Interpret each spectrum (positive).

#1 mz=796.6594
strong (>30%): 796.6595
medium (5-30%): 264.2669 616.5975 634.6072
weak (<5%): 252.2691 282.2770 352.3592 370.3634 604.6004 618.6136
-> Head-group and chain ions give hexosylceramide: HexCer 18:1;O2/23:1, C47H89NO8, [M+H]+. Observed at 8.0 min.
Annotated peaks: 252.2691 = C17H34N+; 264.2669 = C18H34N+; 604.6004 = C40H78NO2+ (loss of C7H12O6); 616.5975 = C45H76+•; 634.6072 = C45H78O+•; 796.6595 = C47H90NO8+ (precursor)

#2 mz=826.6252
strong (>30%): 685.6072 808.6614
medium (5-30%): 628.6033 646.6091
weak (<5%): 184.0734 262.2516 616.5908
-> phosphatidylethanolamine; PE 42:3; C47H88NO8P; [M+H]+. Observed at 8.0 min.
Annotated peaks: 628.6033 = C42H78NO2+ (loss of C5H11O6P); 646.6091 = C42H80NO3+ (loss of C5H9O5P)

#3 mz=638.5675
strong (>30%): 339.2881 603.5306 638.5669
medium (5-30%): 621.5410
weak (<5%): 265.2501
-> Ion C39H76NO5+, likely [M+NH4]+ of C39H72O5; structure open. Class: Glycerolipids. Observed at 8.1 min.
Annotated peaks: 339.2881 = C21H39O3+; 603.5306 = C39H71O4+ (loss of H2O + NH3); 621.5410 = C39H73O5+ (loss of NH3); 638.5669 = C39H76NO5+ (precursor)

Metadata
Method: positive ion mode
Run type: pooled QC
Data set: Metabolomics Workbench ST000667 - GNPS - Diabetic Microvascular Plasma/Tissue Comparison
Keywords: Metabolomics Workbench, ST000667, MS analysis
